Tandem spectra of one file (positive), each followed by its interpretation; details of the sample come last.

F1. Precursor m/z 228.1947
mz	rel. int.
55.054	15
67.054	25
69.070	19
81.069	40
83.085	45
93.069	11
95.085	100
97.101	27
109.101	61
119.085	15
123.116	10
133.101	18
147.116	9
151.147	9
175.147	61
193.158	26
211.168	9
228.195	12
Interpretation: Composition C13H26NO2+; not identified further. Class: Fatty Acyls. Observed at 469 s.
Peaks: 55.054 = C4H7+ (loss of C9H19NO2); 67.054 = C5H7+ (loss of C8H19NO2); 69.070 = C5H9+ (loss of C8H17NO2); 81.069 = C6H9+ (loss of C7H17NO2); 83.085 = C6H11+ (loss of C7H15NO2); 93.069 = C7H9+ (loss of C6H17NO2); 95.085 = C7H11+ (loss of C6H15NO2); 97.101 = C7H13+ (loss of C6H13NO2); 109.101 = C8H13+ (loss of C5H13NO2); 119.085 = C9H11+ (loss of C4H15NO2); 123.116 = C9H15+ (loss of C4H11NO2); 133.101 = C10H13+ (loss of C3H13NO2); 147.116 = C11H15+ (loss of C2H11NO2); 151.147 = C11H19+ (loss of C2H7NO2); 175.147 = C13H19+ (loss of 2 H2O + NH3); 193.158 = C13H21O+ (loss of H2O + NH3); 211.168 = C13H23O2+ (loss of NH3); 228.195 = C13H26NO2+ (precursor)

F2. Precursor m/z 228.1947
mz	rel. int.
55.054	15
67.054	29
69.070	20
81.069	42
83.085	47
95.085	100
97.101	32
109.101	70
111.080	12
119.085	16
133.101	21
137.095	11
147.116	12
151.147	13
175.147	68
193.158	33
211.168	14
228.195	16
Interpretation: Composition C13H26NO2+; not identified further. Class: Fatty Acyls. Observed at 480 s.
Peaks: 55.054 = C4H7+ (loss of C9H19NO2); 67.054 = C5H7+ (loss of C8H19NO2); 69.070 = C5H9+ (loss of C8H17NO2); 81.069 = C6H9+ (loss of C7H17NO2); 83.085 = C6H11+ (loss of C7H15NO2); 95.085 = C7H11+ (loss of C6H15NO2); 97.101 = C7H13+ (loss of C6H13NO2); 109.101 = C8H13+ (loss of C5H13NO2); 111.080 = C7H11O+ (loss of C6H15NO); 119.085 = C9H11+ (loss of C4H15NO2); 133.101 = C10H13+ (loss of C3H13NO2); 147.116 = C11H15+ (loss of C2H11NO2); 151.147 = C11H19+ (loss of C2H7NO2); 175.147 = C13H19+ (loss of 2 H2O + NH3); 193.158 = C13H21O+ (loss of H2O + NH3); 211.168 = C13H23O2+ (loss of NH3); 228.195 = C13H26NO2+ (precursor)

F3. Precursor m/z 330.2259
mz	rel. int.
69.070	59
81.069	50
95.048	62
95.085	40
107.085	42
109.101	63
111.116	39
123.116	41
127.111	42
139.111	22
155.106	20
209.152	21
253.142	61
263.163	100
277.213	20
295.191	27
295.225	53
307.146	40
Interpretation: C17H32NO5+; most likely C17H28O5 as [M+NH4]+. No structure assigned. Observed at 478 s.
Peaks: 69.070 = C5H9+; 81.069 = C6H9+; 95.048 = C6H7O+; 95.085 = C7H11+; 107.085 = C8H11+; 109.101 = C8H13+; 111.116 = C8H15+; 123.116 = C9H15+; 127.111 = C8H15O+; 139.111 = C9H15O+ (loss of C8H17NO4); 155.106 = C9H15O2+ (loss of C8H17NO3); 209.152 = C13H21O2+ (loss of C4H11NO3); 253.142 = C14H21O4+ (loss of C3H11NO); 263.163 = C16H23O3+ (loss of CH9NO2)

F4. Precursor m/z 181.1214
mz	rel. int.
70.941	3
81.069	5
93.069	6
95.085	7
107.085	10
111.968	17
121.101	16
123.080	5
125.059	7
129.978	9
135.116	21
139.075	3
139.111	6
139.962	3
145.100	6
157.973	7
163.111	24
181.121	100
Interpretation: Composition C11H17O2+; not identified further. Observed at 481 s.
Peaks: 81.069 = C6H9+ (loss of C5H8O2); 93.069 = C7H9+ (loss of C4H8O2); 95.085 = C7H11+ (loss of C4H6O2); 107.085 = C8H11+ (loss of C3H6O2); 121.101 = C9H13+ (loss of C2H4O2); 123.080 = C8H11O+ (loss of C3H6O); 125.059 = C7H9O2+ (loss of C4H8); 135.116 = C10H15+ (loss of CH2O2); 139.075 = C8H11O2+ (loss of C3H6); 139.111 = C9H15O+ (loss of C2H2O); 145.100 = C11H13+ (loss of 2 H2O); 163.111 = C11H15O+ (loss of H2O); 181.121 = C11H17O2+ (precursor)
Candidates for C11H16O2 [M+H]+, with the chance of each: Dihydroactinidiolide, CC1(C)CCCC2(C)OC(=O)C=C12: 34%; other: 66%

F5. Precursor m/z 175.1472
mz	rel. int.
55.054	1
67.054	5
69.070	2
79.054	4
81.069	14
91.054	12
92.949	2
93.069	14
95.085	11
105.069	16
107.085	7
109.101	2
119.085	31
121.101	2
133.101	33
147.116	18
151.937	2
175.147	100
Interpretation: Composition C13H19+; not identified further. Possibly formed in the source. Observed at 465 s.
Peaks: 55.054 = C4H7+ (loss of C9H12); 67.054 = C5H7+ (loss of C8H12); 69.070 = C5H9+ (loss of C8H10); 79.054 = C6H7+ (loss of C7H12); 81.069 = C6H9+ (loss of C7H10); 91.054 = C7H7+ (loss of C6H12); 93.069 = C7H9+ (loss of C6H10); 95.085 = C7H11+ (loss of C6H8); 105.069 = C8H9+ (loss of C5H10); 107.085 = C8H11+ (loss of C5H8); 109.101 = C8H13+ (loss of C5H6); 119.085 = C9H11+ (loss of C4H8); 121.101 = C9H13+ (loss of C4H6); 133.101 = C10H13+ (loss of C3H6); 147.116 = C11H15+ (loss of C2H4); 175.147 = C13H19+ (precursor)

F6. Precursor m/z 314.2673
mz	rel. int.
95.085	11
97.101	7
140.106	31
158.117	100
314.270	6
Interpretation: Composition C18H36NO3+; not identified further. Observed at 472 s.
Peaks: 95.085 = C7H11+; 97.101 = C7H13+; 140.106 = C8H14NO+ (loss of C10H22O2); 158.117 = C8H16NO2+ (loss of C10H20O); 314.270 = C18H36NO3+ (precursor)

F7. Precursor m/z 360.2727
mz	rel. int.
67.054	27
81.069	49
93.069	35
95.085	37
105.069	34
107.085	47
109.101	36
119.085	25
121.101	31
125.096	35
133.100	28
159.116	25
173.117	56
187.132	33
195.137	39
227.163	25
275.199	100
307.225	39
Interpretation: Composition C19H38NO5+; not identified further. Class: Fatty Acyls. Observed at 482 s.
Peaks: 67.054 = C5H7+; 81.069 = C6H9+; 93.069 = C7H9+; 95.085 = C7H11+; 105.069 = C8H9+; 107.085 = C8H11+; 109.101 = C8H13+; 119.085 = C9H11+; 121.101 = C9H13+; 125.096 = C8H13O+; 133.100 = C10H13+; 159.116 = C12H15+; 173.117 = C9H17O3+ (loss of C10H21NO2); 187.132 = C10H19O3+ (loss of C9H19NO2); 195.137 = C12H19O2+ (loss of C7H19NO3); 227.163 = C13H23O3+ (loss of C6H15NO2); 275.199 = C18H27O2+ (loss of CH11NO3); 307.225 = C19H31O3+ (loss of 2 H2O + NH3)

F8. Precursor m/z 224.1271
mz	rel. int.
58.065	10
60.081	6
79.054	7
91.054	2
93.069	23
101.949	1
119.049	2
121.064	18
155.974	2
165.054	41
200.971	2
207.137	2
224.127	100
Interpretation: Composition C12H18NO3+; not identified further. Observed at 464 s.
Peaks: 58.065 = C3H8N+ (loss of C9H10O3); 60.081 = C3H10N+ (loss of C9H8O3); 79.054 = C6H7+ (loss of C6H11NO3); 91.054 = C7H7+ (loss of C5H11NO3); 93.069 = C7H9+ (loss of C5H9NO3); 119.049 = C8H7O+ (loss of C4H11NO2); 121.064 = C8H9O+ (loss of C4H9NO2); 165.054 = C9H9O3+ (loss of C3H9N); 224.127 = C12H18NO3+ (precursor)

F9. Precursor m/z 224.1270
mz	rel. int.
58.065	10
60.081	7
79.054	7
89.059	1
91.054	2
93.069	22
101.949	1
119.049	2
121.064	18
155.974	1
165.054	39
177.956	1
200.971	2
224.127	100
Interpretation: Composition C12H18NO3+; not identified further. Observed at 471 s.
Peaks: 58.065 = C3H8N+ (loss of C9H10O3); 60.081 = C3H10N+ (loss of C9H8O3); 79.054 = C6H7+ (loss of C6H11NO3); 91.054 = C7H7+ (loss of C5H11NO3); 93.069 = C7H9+ (loss of C5H9NO3); 119.049 = C8H7O+ (loss of C4H11NO2); 121.064 = C8H9O+ (loss of C4H9NO2); 165.054 = C9H9O3+ (loss of C3H9N); 224.127 = C12H18NO3+ (precursor)

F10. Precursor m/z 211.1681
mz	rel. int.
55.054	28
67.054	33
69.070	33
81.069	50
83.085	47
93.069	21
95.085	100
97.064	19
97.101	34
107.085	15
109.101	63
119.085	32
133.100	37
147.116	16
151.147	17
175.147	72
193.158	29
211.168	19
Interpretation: Composition C13H23O2+; not identified further. Observed at 464 s.
Peaks: 55.054 = C4H7+ (loss of C9H16O2); 67.054 = C5H7+ (loss of C8H16O2); 69.070 = C5H9+ (loss of C8H14O2); 81.069 = C6H9+ (loss of C7H14O2); 83.085 = C6H11+ (loss of C7H12O2); 93.069 = C7H9+ (loss of C6H14O2); 95.085 = C7H11+ (loss of C6H12O2); 97.064 = C6H9O+ (loss of C7H14O); 97.101 = C7H13+ (loss of C6H10O2); 107.085 = C8H11+ (loss of C5H12O2); 109.101 = C8H13+ (loss of C5H10O2); 133.100 = C10H13+ (loss of C3H10O2); 147.116 = C11H15+ (loss of C2H8O2); 151.147 = C11H19+ (loss of C2H4O2); 175.147 = C13H19+ (loss of 2 H2O); 193.158 = C13H21O+ (loss of H2O); 211.168 = C13H23O2+ (precursor)

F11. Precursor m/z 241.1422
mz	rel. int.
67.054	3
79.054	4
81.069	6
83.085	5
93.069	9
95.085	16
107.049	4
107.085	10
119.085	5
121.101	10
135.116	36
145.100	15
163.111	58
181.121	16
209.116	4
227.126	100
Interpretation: C13H21O4+; most likely C13H20O4 as [M+H]+. No structure assigned. Observed at 469 s.
Peaks: 79.054 = C6H7+ (loss of C7H14O4); 81.069 = C6H9+ (loss of C7H12O4); 83.085 = C6H11+ (loss of C7H10O4); 93.069 = C7H9+ (loss of C6H12O4); 95.085 = C7H11+ (loss of C6H10O4); 107.049 = C7H7O+ (loss of C6H14O3); 107.085 = C8H11+ (loss of C5H10O4); 119.085 = C9H11+ (loss of C4H10O4); 121.101 = C9H13+ (loss of C4H8O4); 135.116 = C10H15+ (loss of C3H6O4); 145.100 = C11H13+ (loss of C2H8O4); 163.111 = C11H15O+ (loss of C2H6O3); 181.121 = C11H17O2+ (loss of C2H4O2); 227.126 = C12H19O4+ (loss of CH2)

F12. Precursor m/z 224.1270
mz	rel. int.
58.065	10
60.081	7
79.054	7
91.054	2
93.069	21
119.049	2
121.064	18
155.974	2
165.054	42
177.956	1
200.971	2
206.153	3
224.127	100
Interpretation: Composition C12H18NO3+; not identified further. Observed at 483 s.
Peaks: 58.065 = C3H8N+ (loss of C9H10O3); 60.081 = C3H10N+ (loss of C9H8O3); 79.054 = C6H7+ (loss of C6H11NO3); 91.054 = C7H7+ (loss of C5H11NO3); 93.069 = C7H9+ (loss of C5H9NO3); 119.049 = C8H7O+ (loss of C4H11NO2); 121.064 = C8H9O+ (loss of C4H9NO2); 165.054 = C9H9O3+ (loss of C3H9N); 224.127 = C12H18NO3+ (precursor)

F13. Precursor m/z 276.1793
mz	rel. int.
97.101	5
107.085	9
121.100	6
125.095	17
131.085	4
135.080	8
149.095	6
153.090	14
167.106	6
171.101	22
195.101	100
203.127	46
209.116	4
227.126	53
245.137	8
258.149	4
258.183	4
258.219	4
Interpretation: Composition C13H26NO5+; not identified further. Class: Keto acids and derivatives. Observed at 480 s.
Peaks: 97.101 = C7H13+ (loss of C6H13NO5); 107.085 = C8H11+ (loss of C5H15NO5); 121.100 = C9H13+ (loss of C4H13NO5); 125.095 = C8H13O+ (loss of C5H13NO4); 135.080 = C9H11O+ (loss of C4H15NO4); 149.095 = C10H13O+ (loss of C3H13NO4); 167.106 = C10H15O2+ (loss of C3H11NO3); 171.101 = C9H15O3+ (loss of C4H11NO2); 195.101 = C11H15O3+ (loss of C2H11NO2); 203.127 = C10H19O4+ (loss of C3H7NO); 227.126 = C12H19O4+ (loss of CH7NO); 245.137 = C12H21O5+ (loss of CH5N)

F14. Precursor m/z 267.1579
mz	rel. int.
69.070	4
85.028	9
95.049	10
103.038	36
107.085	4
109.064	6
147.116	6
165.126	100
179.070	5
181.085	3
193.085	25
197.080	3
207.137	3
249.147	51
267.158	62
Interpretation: Composition C15H23O4+; not identified further. Observed at 475 s.
Peaks: 85.028 = C4H5O2+ (loss of C11H18O2); 95.049 = C6H7O+ (loss of C9H16O3); 103.038 = C4H7O3+ (loss of C11H16O); 109.064 = C7H9O+ (loss of C8H14O3); 147.116 = C11H15+ (loss of C4H8O4); 165.126 = C11H17O+ (loss of C4H6O3); 179.070 = C10H11O3+ (loss of C5H12O); 193.085 = C11H13O3+ (loss of C4H10O); 249.147 = C15H21O3+ (loss of H2O); 267.158 = C15H23O4+ (precursor)

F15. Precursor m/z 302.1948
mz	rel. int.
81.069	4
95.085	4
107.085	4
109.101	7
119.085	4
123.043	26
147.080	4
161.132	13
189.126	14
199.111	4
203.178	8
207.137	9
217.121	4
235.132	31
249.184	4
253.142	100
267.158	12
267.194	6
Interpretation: C15H28NO5+; most likely C15H24O5 as [M+NH4]+. No structure assigned. Observed at 478 s.
Peaks: 81.069 = C6H9+; 95.085 = C7H11+; 107.085 = C8H11+ (loss of C7H17NO5); 109.101 = C8H13+ (loss of C7H15NO5); 123.043 = C7H7O2+ (loss of C8H21NO3); 161.132 = C12H17+ (loss of C3H11NO5); 189.126 = C13H17O+ (loss of C2H11NO4); 207.137 = C13H19O2+ (loss of C2H9NO3); 235.132 = C14H19O3+ (loss of CH9NO2); 253.142 = C14H21O4+ (loss of CH7NO); 267.158 = C15H23O4+ (loss of H2O + NH3)

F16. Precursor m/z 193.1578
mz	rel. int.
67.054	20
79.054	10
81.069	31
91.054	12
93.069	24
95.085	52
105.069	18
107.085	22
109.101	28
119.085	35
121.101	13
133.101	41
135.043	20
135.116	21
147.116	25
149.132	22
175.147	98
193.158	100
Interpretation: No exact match. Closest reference: 12-Hydroxy lauric acid, O=C(O)CCCCCCCCCCCO ([M+H-2H2O]+ 181.1587), shifted by +12.0000 (+C). (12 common, 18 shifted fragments) Ion formula C13H21O+. Observed at 470 s.
Peaks: 67.054 = C5H7+ (loss of C8H14O); 79.054 = C6H7+ (loss of C7H14O); 81.069 = C6H9+ (loss of C7H12O); 91.054 = C7H7+ (loss of C6H14O); 93.069 = C7H9+ (loss of C6H12O); 95.085 = C7H11+ (loss of C6H10O); 105.069 = C8H9+ (loss of C5H12O); 107.085 = C8H11+ (loss of C5H10O); 109.101 = C8H13+ (loss of C5H8O); 119.085 = C9H11+ (loss of C4H10O); 121.101 = C9H13+ (loss of C4H8O); 133.101 = C10H13+ (loss of C3H8O); 135.116 = C10H15+ (loss of C3H6O); 147.116 = C11H15+ (loss of C2H6O); 149.132 = C11H17+ (loss of C2H4O); 175.147 = C13H19+ (loss of H2O); 193.158 = C13H21O+ (precursor)

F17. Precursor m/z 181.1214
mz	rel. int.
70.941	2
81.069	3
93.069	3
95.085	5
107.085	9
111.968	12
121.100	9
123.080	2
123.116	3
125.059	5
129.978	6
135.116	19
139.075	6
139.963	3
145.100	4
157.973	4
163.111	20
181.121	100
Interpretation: Composition C11H17O2+; not identified further. Observed at 467 s.
Peaks: 81.069 = C6H9+ (loss of C5H8O2); 93.069 = C7H9+ (loss of C4H8O2); 95.085 = C7H11+ (loss of C4H6O2); 107.085 = C8H11+ (loss of C3H6O2); 121.100 = C9H13+ (loss of C2H4O2); 123.080 = C8H11O+ (loss of C3H6O); 123.116 = C9H15+ (loss of C2H2O2); 125.059 = C7H9O2+ (loss of C4H8); 135.116 = C10H15+ (loss of CH2O2); 139.075 = C8H11O2+ (loss of C3H6); 145.100 = C11H13+ (loss of 2 H2O); 163.111 = C11H15O+ (loss of H2O); 181.121 = C11H17O2+ (precursor)
Candidates for C11H16O2 [M+H]+, with the chance of each: Dihydroactinidiolide, CC1(C)CCCC2(C)OC(=O)C=C12: 17%; other: 83%

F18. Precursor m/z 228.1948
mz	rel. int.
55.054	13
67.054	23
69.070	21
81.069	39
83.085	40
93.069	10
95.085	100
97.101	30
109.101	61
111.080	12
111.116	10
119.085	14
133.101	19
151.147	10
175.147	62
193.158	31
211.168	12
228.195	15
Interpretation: Composition C13H26NO2+; not identified further. Class: Fatty Acyls. Observed at 475 s.
Peaks: 55.054 = C4H7+ (loss of C9H19NO2); 67.054 = C5H7+ (loss of C8H19NO2); 69.070 = C5H9+ (loss of C8H17NO2); 81.069 = C6H9+ (loss of C7H17NO2); 83.085 = C6H11+ (loss of C7H15NO2); 93.069 = C7H9+ (loss of C6H17NO2); 95.085 = C7H11+ (loss of C6H15NO2); 97.101 = C7H13+ (loss of C6H13NO2); 109.101 = C8H13+ (loss of C5H13NO2); 111.080 = C7H11O+ (loss of C6H15NO); 111.116 = C8H15+ (loss of C5H11NO2); 119.085 = C9H11+ (loss of C4H15NO2); 133.101 = C10H13+ (loss of C3H13NO2); 151.147 = C11H19+ (loss of C2H7NO2); 175.147 = C13H19+ (loss of 2 H2O + NH3); 193.158 = C13H21O+ (loss of H2O + NH3); 211.168 = C13H23O2+ (loss of NH3); 228.195 = C13H26NO2+ (precursor)

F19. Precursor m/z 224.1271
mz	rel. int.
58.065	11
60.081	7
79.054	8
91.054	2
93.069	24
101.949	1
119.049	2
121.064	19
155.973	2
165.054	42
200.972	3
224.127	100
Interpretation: Composition C12H18NO3+; not identified further. Observed at 477 s.
Peaks: 58.065 = C3H8N+ (loss of C9H10O3); 60.081 = C3H10N+ (loss of C9H8O3); 79.054 = C6H7+ (loss of C6H11NO3); 91.054 = C7H7+ (loss of C5H11NO3); 93.069 = C7H9+ (loss of C5H9NO3); 119.049 = C8H7O+ (loss of C4H11NO2); 121.064 = C8H9O+ (loss of C4H9NO2); 165.054 = C9H9O3+ (loss of C3H9N); 224.127 = C12H18NO3+ (precursor)

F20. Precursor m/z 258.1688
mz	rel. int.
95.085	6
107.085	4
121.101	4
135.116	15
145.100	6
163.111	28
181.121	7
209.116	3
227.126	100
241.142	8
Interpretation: Composition C13H24NO4+; not identified further. Observed at 469 s.
Peaks: 95.085 = C7H11+ (loss of C6H13NO4); 107.085 = C8H11+ (loss of C5H13NO4); 135.116 = C10H15+ (loss of C3H9NO4); 145.100 = C11H13+ (loss of C2H11NO4); 163.111 = C11H15O+ (loss of C2H9NO3); 181.121 = C11H17O2+ (loss of C2H7NO2); 227.126 = C12H19O4+ (loss of CH5N); 241.142 = C13H21O4+ (loss of NH3)

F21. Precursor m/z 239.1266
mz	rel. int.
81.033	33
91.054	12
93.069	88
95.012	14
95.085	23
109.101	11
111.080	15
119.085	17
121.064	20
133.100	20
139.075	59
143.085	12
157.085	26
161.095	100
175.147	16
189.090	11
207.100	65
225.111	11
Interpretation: C13H19O4+; most likely C13H18O4 as [M+H]+. No structure assigned. Observed at 474 s.
Peaks: 81.033 = C5H5O+ (loss of C8H14O3); 91.054 = C7H7+ (loss of C6H12O4); 93.069 = C7H9+ (loss of C6H10O4); 95.012 = C5H3O2+ (loss of C8H16O2); 95.085 = C7H11+ (loss of C6H8O4); 109.101 = C8H13+ (loss of C5H6O4); 111.080 = C7H11O+ (loss of C6H8O3); 119.085 = C9H11+ (loss of C4H8O4); 121.064 = C8H9O+ (loss of C5H10O3); 133.100 = C10H13+ (loss of C3H6O4); 139.075 = C8H11O2+ (loss of C5H8O2); 143.085 = C11H11+ (loss of C2H8O4); 157.085 = C8H13O3+ (loss of C5H6O); 161.095 = C11H13O+ (loss of C2H6O3); 189.090 = C12H13O2+ (loss of CH6O2); 207.100 = C12H15O3+ (loss of CH4O); 225.111 = C12H17O4+ (loss of CH2)
Candidates for C13H18O4 [M+H]+, with the chance of each: methyl 8-(furan-2-yl)-8-oxooctanoate, COC(=O)CCCCCCC(=O)c1ccco1: 29%; other: 71%

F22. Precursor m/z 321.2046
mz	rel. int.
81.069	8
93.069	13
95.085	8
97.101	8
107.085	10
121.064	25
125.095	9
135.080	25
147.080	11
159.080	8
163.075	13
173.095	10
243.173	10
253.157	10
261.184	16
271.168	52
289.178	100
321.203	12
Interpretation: C19H29O4+; most likely C19H28O4 as [M+H]+. No structure assigned. Observed at 477 s.
Peaks: 81.069 = C6H9+; 93.069 = C7H9+; 95.085 = C7H11+; 97.101 = C7H13+; 107.085 = C8H11+; 121.064 = C8H9O+; 125.095 = C8H13O+ (loss of C11H16O3); 135.080 = C9H11O+ (loss of C10H18O3); 147.080 = C10H11O+ (loss of C9H18O3); 159.080 = C11H11O+ (loss of C8H18O3); 163.075 = C10H11O2+ (loss of C9H18O2); 173.095 = C12H13O+ (loss of C7H16O3); 243.173 = C17H23O+ (loss of C2H6O3); 253.157 = C18H21O+ (loss of CH8O3); 261.184 = C17H25O2+ (loss of C2H4O2); 271.168 = C18H23O2+ (loss of CH6O2); 289.178 = C18H25O3+ (loss of CH4O); 321.203 = C19H29O4+ (precursor)
Candidates for C19H28O4 [M+H]+, with the chance of each: CCC1=C(C=CC(=O)CCCCCCCC(=O)OC)CCC1=O: 18%; other: 82%

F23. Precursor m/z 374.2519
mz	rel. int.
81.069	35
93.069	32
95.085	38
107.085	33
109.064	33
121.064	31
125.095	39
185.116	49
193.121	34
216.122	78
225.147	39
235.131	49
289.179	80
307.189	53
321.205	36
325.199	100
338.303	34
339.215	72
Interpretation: Composition C19H36NO6+; not identified further. Observed at 473 s.
Peaks: 81.069 = C6H9+; 93.069 = C7H9+; 95.085 = C7H11+; 107.085 = C8H11+; 109.064 = C7H9O+; 121.064 = C8H9O+; 125.095 = C8H13O+; 185.116 = C10H17O3+ (loss of C9H19NO3); 193.121 = C12H17O2+ (loss of C7H19NO4); 216.122 = C10H18NO4+ (loss of C9H18O2); 225.147 = C13H21O3+ (loss of C6H15NO3); 289.179 = C18H25O3+ (loss of CH11NO3); 307.189 = C18H27O4+ (loss of CH9NO2); 321.205 = C19H29O4+ (loss of 2 H2O + NH3); 325.199 = C18H29O5+ (loss of CH7NO); 339.215 = C19H31O5+ (loss of H2O + NH3)

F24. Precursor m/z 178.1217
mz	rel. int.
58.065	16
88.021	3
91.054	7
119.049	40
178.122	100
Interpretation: Composition C11H16NO+; not identified further. Class: Benzene and substituted derivatives. Observed at 465 s.
Peaks: 58.065 = C3H8N+ (loss of C8H8O); 91.054 = C7H7+ (loss of C4H9NO); 119.049 = C8H7O+ (loss of C3H9N); 178.122 = C11H16NO+ (precursor)
Candidates for C11H16NO [M]+, with the chance of each: (3-formylphenyl)methyl-trimethylazanium, C[N+](C)(C)Cc1cccc(C=O)c1: 18%; (2-formylphenyl)methyl-trimethylazanium, C[N+](C)(C)Cc1ccccc1C=O: 18%; trimethyl(phenacyl)azanium, C[N+](C)(C)CC(=O)c1ccccc1: 16%; (4-formylphenyl)methyl-trimethylazanium, C[N+](C)(C)Cc1ccc(C=O)cc1: 4%; other: 44%

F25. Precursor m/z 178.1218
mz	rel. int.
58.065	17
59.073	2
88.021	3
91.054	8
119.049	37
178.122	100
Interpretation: Composition C11H16NO+; not identified further. Class: Benzene and substituted derivatives. Observed at 483 s.
Peaks: 58.065 = C3H8N+ (loss of C8H8O); 91.054 = C7H7+ (loss of C4H9NO); 119.049 = C8H7O+ (loss of C3H9N); 178.122 = C11H16NO+ (precursor)
Candidates for C11H16NO [M]+, with the chance of each: (3-formylphenyl)methyl-trimethylazanium, C[N+](C)(C)Cc1cccc(C=O)c1: 18%; (2-formylphenyl)methyl-trimethylazanium, C[N+](C)(C)Cc1ccccc1C=O: 18%; trimethyl(phenacyl)azanium, C[N+](C)(C)CC(=O)c1ccccc1: 16%; (4-formylphenyl)methyl-trimethylazanium, C[N+](C)(C)Cc1ccc(C=O)cc1: 4%; other: 44%

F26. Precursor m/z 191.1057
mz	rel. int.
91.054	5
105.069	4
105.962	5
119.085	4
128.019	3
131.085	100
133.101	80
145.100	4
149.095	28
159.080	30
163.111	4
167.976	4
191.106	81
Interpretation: Composition C12H15O2+; not identified further. Possibly formed in the source. Observed at 480 s.
Peaks: 91.054 = C7H7+ (loss of C5H8O2); 119.085 = C9H11+ (loss of C3H4O2); 131.085 = C10H11+ (loss of C2H4O2); 133.101 = C10H13+ (loss of C2H2O2); 149.095 = C10H13O+ (loss of C2H2O); 159.080 = C11H11O+ (loss of CH4O); 163.111 = C11H15O+ (loss of CO); 191.106 = C12H15O2+ (precursor)

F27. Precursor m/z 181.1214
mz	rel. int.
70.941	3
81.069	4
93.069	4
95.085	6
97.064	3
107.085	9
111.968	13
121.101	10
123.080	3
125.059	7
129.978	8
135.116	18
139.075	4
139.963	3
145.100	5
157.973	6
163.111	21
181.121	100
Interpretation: Composition C11H17O2+; not identified further. Observed at 474 s.
Peaks: 81.069 = C6H9+ (loss of C5H8O2); 93.069 = C7H9+ (loss of C4H8O2); 95.085 = C7H11+ (loss of C4H6O2); 97.064 = C6H9O+ (loss of C5H8O); 107.085 = C8H11+ (loss of C3H6O2); 121.101 = C9H13+ (loss of C2H4O2); 123.080 = C8H11O+ (loss of C3H6O); 125.059 = C7H9O2+ (loss of C4H8); 135.116 = C10H15+ (loss of CH2O2); 139.075 = C8H11O2+ (loss of C3H6); 145.100 = C11H13+ (loss of 2 H2O); 163.111 = C11H15O+ (loss of H2O); 181.121 = C11H17O2+ (precursor)
Candidates for C11H16O2 [M+H]+, with the chance of each: Dihydroactinidiolide, CC1(C)CCCC2(C)OC(=O)C=C12: 34%; other: 66%

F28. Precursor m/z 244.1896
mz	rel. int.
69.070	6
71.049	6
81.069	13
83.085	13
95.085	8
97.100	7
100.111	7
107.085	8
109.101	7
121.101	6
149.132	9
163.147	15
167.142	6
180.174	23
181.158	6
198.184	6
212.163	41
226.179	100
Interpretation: C13H26NO3+; most likely C13H25NO3 as [M+H]+. No structure assigned. Class: Fatty Acyls. Observed at 467 s.
Peaks: 69.070 = C5H9+ (loss of C8H17NO3); 71.049 = C4H7O+ (loss of C9H19NO2); 81.069 = C6H9+ (loss of C7H17NO3); 83.085 = C6H11+ (loss of C7H15NO3); 95.085 = C7H11+ (loss of C6H15NO3); 97.100 = C7H13+ (loss of C6H13NO3); 100.111 = C6H14N+ (loss of C7H12O3); 107.085 = C8H11+ (loss of C5H15NO3); 109.101 = C8H13+ (loss of C5H13NO3); 121.101 = C9H13+ (loss of C4H13NO3); 149.132 = C11H17+ (loss of C2H9NO3); 163.147 = C12H19+ (loss of CH7NO3); 167.142 = C11H19O+ (loss of C2H7NO2); 180.174 = C12H22N+ (loss of CH2O2 + H2O); 181.158 = C12H21O+ (loss of CH5NO2); 198.184 = C12H24NO+ (loss of CH2O2); 212.163 = C12H22NO2+ (loss of CH4O); 226.179 = C13H24NO2+ (loss of H2O)
Candidates for C13H25NO3 [M+H]+, with the chance of each: 13-amino-13-oxotridecanoic acid, NC(=O)CCCCCCCCCCCC(=O)O (in silico): 21%; other: 79%

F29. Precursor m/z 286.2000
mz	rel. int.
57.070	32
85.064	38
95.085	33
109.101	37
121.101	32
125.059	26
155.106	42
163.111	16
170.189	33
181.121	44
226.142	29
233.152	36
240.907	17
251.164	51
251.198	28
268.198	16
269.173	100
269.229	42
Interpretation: Composition C15H28NO4+; not identified further. Observed at 471 s.
Peaks: 57.070 = C4H9+; 85.064 = C5H9O+; 95.085 = C7H11+ (loss of C8H17NO4); 109.101 = C8H13+ (loss of C7H15NO4); 121.101 = C9H13+ (loss of C6H15NO4); 125.059 = C7H9O2+ (loss of C8H19NO2); 155.106 = C9H15O2+ (loss of C6H13NO2); 170.189 = C11H24N+ (loss of C4H4O4); 181.121 = C11H17O2+ (loss of C4H11NO2); 226.142 = C12H20NO3+ (loss of C3H8O); 233.152 = C15H21O2+ (loss of 2 H2O + NH3); 251.164 = C15H23O3+ (loss of H2O + NH3); 269.173 = C15H25O4+ (loss of NH3)

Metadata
Source given for the study: environmental samples
Extract: PPL solid-phase extraction
Material: algae extract
Method: laboratory 30
Project: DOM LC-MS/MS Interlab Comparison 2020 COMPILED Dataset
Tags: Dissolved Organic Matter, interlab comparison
